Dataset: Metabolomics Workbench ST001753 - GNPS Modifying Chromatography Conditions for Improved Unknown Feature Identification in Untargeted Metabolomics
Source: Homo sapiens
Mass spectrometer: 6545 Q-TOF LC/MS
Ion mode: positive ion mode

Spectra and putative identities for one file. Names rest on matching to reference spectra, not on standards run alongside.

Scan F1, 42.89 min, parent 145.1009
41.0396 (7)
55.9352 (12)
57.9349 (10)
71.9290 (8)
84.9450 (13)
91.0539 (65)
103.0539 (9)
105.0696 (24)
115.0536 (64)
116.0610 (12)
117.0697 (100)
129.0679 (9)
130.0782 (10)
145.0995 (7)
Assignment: The ion is C11H13+.
Assigned peaks: m/z 41.0396 C3H5+ | m/z 91.0539 C7H7+ (C4H6 lost) | m/z 103.0539 C8H7+ (C3H6 lost) | m/z 105.0696 C8H9+ (C3H4 lost) | m/z 115.0536 C9H7+ (C2H6 lost) | m/z 116.0610 C9H8+• | m/z 117.0697 C9H9+ (C2H4 lost) | m/z 145.0995 precursor

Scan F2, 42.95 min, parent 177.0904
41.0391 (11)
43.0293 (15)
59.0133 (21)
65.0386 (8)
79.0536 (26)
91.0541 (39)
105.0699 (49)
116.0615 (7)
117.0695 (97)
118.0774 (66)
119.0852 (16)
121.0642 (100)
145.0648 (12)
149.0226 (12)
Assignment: The ion is C11H13O2+.
Assigned peaks: m/z 41.0391 C3H5+ | m/z 59.0133 C2H3O2+ | m/z 65.0386 C5H5+ | m/z 79.0536 C6H7+ (C5H6O2 lost) | m/z 91.0541 C7H7+ (C4H6O2 lost) | m/z 105.0699 C8H9+ (C3H4O2 lost) | m/z 117.0695 C9H9+ (C2H4O2 lost) | m/z 118.0774 C9H10+• | m/z 119.0852 C9H11+ (C2H2O2 lost) | m/z 121.0642 C8H9O+ (C3H4O lost) | m/z 145.0648 C10H9O+ (CH4O lost)

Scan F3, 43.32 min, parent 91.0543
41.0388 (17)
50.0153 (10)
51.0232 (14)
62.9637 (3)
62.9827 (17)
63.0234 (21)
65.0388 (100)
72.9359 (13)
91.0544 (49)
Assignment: The ion is C7H7+.
Assigned peaks: m/z 41.0388 C3H5+ (C4H2 lost) | m/z 51.0232 C4H3+ (C3H4 lost) | m/z 63.0234 C5H3+ (C2H4 lost) | m/z 65.0388 C5H5+ (C2H2 lost) | m/z 91.0544 precursor

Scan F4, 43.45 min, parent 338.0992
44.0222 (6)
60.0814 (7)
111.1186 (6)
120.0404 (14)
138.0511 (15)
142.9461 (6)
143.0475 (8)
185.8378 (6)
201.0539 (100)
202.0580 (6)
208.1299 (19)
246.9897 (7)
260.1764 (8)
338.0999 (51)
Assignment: The ion is C17H17NNaO5+. This ion alone may not settle the call.
Assigned peaks: m/z 60.0814 C3H10N+ | m/z 138.0511 C5H9NNaO2+ | m/z 143.0475 C8H8NaO+ | m/z 201.0539 C12H9O3+ | m/z 338.0999 precursor

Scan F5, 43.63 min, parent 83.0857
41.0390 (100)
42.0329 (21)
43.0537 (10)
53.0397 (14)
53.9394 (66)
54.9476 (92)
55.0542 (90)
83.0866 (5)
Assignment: The ion is C6H11+.
Assigned peaks: m/z 41.0390 C3H5+ (C3H6 lost) | m/z 43.0537 C3H7+ (C3H4 lost) | m/z 53.0397 C4H5+ (C2H6 lost) | m/z 55.0542 C4H7+ (C2H4 lost) | m/z 83.0866 precursor

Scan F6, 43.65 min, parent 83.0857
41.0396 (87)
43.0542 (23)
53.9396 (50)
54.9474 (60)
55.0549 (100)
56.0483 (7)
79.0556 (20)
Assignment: The ion is C6H11+.
Assigned peaks: m/z 41.0396 C3H5+ (C3H6 lost) | m/z 43.0542 C3H7+ (C3H4 lost) | m/z 55.0549 C4H7+ (C2H4 lost)

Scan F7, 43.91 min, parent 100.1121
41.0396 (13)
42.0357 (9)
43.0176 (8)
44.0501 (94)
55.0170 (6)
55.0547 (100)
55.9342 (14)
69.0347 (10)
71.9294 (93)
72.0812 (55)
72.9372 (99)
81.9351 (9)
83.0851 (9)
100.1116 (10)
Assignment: C6H14N+; most likely C6H13N as [M+H]+. No structure assigned.
Assigned peaks: m/z 41.0396 C3H5+ (C3H9N lost) | m/z 44.0501 C2H6N+ (C4H8 lost) | m/z 55.0547 C4H7+ (C2H7N lost) | m/z 72.0812 C4H10N+ (C2H4 lost) | m/z 83.0851 C6H11+ (NH3 lost) | m/z 100.1116 precursor
Ranked candidates for C6H13N [M+H]+: 23% CC1CCCCN1 | 6% 4-Methylpiperidine, CC1CCNCC1 | 5% Hexamethyleneimine, C1CCCNCC1 | 5% Cyclohexylamine, NC1CCCCC1 | 61% other

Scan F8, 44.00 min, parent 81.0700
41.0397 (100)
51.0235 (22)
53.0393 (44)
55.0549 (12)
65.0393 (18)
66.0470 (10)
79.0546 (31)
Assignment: Ion formula probably C6H9+.
Assigned peaks: m/z 41.0397 C3H5+ (C3H4 lost) | m/z 51.0235 C4H3+ (C2H6 lost) | m/z 53.0393 C4H5+ (C2H4 lost) | m/z 55.0549 C4H7+ (C2H2 lost) | m/z 65.0393 C5H5+ (CH4 lost)

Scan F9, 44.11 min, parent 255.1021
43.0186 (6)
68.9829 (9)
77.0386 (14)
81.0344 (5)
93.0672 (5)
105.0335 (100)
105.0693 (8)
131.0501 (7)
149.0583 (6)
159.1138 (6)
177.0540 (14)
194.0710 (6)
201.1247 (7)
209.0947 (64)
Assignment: Tentative: Ketoprofen (C16H14O3, [M+H]+), c1ccccc1C(=O)c1cccc(C(C)C(=O)O)c1, or a close isomer.
Assigned peaks: m/z 77.0386 C6H5+ | m/z 105.0335 C7H5O+ | m/z 105.0693 C8H9+ | m/z 131.0501 C9H7O+ | m/z 149.0583 C9H9O2+ | m/z 177.0540 C10H9O3+ (C6H6 lost) | m/z 209.0947 C15H13O+ (CH2O2 lost)

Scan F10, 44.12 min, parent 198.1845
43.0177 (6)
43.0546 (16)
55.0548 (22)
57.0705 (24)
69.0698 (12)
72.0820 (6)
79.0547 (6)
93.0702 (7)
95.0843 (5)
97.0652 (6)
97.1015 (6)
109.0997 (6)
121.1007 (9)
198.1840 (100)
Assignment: C12H23NO, [M+H]+: Azacyclotridecan-2-one or an isomer (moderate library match). C1(=O)CCCCCCCCCCCN1.
Assigned peaks: m/z 43.0546 C3H7+ | m/z 55.0548 C4H7+ | m/z 57.0705 C4H9+ | m/z 69.0698 C5H9+ | m/z 79.0547 C6H7+ | m/z 93.0702 C7H9+ | m/z 95.0843 C7H11+ | m/z 97.0652 C6H9O+ | m/z 97.1015 C7H13+ | m/z 121.1007 C9H13+ (C3H11NO lost) | m/z 198.1840 precursor

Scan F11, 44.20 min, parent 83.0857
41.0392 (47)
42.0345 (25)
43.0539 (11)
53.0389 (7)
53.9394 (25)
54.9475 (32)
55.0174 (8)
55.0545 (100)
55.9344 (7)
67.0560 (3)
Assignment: The ion is C6H11+.
Assigned peaks: m/z 41.0392 C3H5+ (C3H6 lost) | m/z 43.0539 C3H7+ (C3H4 lost) | m/z 53.0389 C4H5+ (C2H6 lost) | m/z 55.0545 C4H7+ (C2H4 lost)

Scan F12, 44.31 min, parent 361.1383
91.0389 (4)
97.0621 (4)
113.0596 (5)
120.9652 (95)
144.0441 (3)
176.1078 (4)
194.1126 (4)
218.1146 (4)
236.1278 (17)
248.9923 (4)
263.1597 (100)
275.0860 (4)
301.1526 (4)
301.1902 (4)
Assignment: Not annotated.

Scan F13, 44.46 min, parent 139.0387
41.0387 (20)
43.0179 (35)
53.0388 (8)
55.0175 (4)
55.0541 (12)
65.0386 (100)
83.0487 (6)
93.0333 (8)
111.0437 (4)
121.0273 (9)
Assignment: The ion is C7H7O3+.
Assigned peaks: m/z 41.0387 C3H5+ (C4H2O3 lost) | m/z 43.0179 C2H3O+ (C5H4O2 lost) | m/z 53.0388 C4H5+ (C3H2O3 lost) | m/z 55.0541 C4H7+ (C3O3 lost) | m/z 65.0386 C5H5+ (C2H2O3 lost) | m/z 83.0487 C5H7O+ (C2O2 lost) | m/z 93.0333 C6H5O+ (CH2O2 lost) | m/z 111.0437 C6H7O2+ (CO lost) | m/z 121.0273 C7H5O2+ (H2O lost)

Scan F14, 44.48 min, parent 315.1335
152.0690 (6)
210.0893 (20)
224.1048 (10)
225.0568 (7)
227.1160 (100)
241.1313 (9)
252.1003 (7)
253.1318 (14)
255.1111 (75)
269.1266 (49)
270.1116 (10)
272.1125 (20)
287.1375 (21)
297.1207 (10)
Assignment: C17H19N2O4+; most likely C17H18N2O4 as [M+H]+. No structure assigned.
Assigned peaks: m/z 152.0690 C8H10NO2+ | m/z 210.0893 C14H12NO+ | m/z 224.1048 C15H14NO+ (C2H5NO3 lost) | m/z 227.1160 C14H15N2O+ (C3H4O3 lost) | m/z 241.1313 C15H17N2O+ (C2H2O3 lost) | m/z 252.1003 C16H14NO2+ (CH5NO2 lost) | m/z 253.1318 C16H17N2O+ (CH2O3 lost) | m/z 255.1111 C15H15N2O2+ (C2H4O2 lost) | m/z 269.1266 C16H17N2O2+ (CH2O2 lost) | m/z 270.1116 C16H16NO3+ (CH3NO lost) | m/z 287.1375 C16H19N2O3+ (CO lost) | m/z 297.1207 C17H17N2O3+ (H2O lost)
Ranked candidates for C17H18N2O4 [M+H]+: 18% C=CC1=C(C)C(=O)NC1=Cc1[nH]c(C=O)c(CCC(=O)O)c1C | 9% C=CC1=C(C)C(=Cc2[nH]c(C=O)c(CCC(=O)O)c2C)NC1=O | 73% other

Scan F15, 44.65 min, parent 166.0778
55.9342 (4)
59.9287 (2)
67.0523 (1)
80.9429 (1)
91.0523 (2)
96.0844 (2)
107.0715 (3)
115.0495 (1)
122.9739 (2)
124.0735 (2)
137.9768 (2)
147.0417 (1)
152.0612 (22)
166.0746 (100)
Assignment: Unknown.

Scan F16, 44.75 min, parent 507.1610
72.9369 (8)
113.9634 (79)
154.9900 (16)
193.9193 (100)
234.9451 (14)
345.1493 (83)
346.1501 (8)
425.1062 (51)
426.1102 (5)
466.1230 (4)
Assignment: No annotation.

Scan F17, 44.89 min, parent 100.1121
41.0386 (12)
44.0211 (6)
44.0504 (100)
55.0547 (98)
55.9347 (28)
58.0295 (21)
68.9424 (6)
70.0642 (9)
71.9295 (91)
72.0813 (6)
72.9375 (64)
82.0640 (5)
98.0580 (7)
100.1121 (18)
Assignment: C6H14N+; most likely C6H13N as [M+H]+. No structure assigned.
Assigned peaks: m/z 41.0386 C3H5+ (C3H9N lost) | m/z 44.0504 C2H6N+ (C4H8 lost) | m/z 55.0547 C4H7+ (C2H7N lost) | m/z 70.0642 C4H8N+ (C2H6 lost) | m/z 72.0813 C4H10N+ (C2H4 lost) | m/z 100.1121 precursor
Ranked candidates for C6H13N [M+H]+: 23% CC1CCCCN1 | 6% 4-Methylpiperidine, CC1CCNCC1 | 5% Hexamethyleneimine, C1CCCNCC1 | 5% Cyclohexylamine, NC1CCCCC1 | 61% other

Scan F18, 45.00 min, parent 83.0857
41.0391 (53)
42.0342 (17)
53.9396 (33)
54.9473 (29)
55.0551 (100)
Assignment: The ion is C6H11+.
Assigned peaks: m/z 41.0391 C3H5+ (C3H6 lost) | m/z 55.0551 C4H7+ (C2H4 lost)

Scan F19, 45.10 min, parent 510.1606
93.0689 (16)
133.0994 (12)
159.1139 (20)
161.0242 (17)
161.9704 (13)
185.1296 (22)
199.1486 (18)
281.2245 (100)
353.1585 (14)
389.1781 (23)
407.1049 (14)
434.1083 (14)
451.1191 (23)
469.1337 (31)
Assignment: Unassigned.

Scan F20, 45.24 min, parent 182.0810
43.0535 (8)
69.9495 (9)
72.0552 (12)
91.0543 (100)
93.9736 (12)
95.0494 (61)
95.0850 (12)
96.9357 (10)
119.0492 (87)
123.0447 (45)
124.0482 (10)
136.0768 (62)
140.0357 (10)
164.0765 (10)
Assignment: The ion is C9H12NO3+.
Assigned peaks: m/z 43.0535 C3H7+ | m/z 91.0543 C7H7+ (C2H5NO3 lost) | m/z 95.0494 C6H7O+ (C3H5NO2 lost) | m/z 95.0850 C7H11+ (C2HNO3 lost) | m/z 119.0492 C8H7O+ (CH5NO2 lost) | m/z 123.0447 C7H7O2+ (C2H5NO lost)
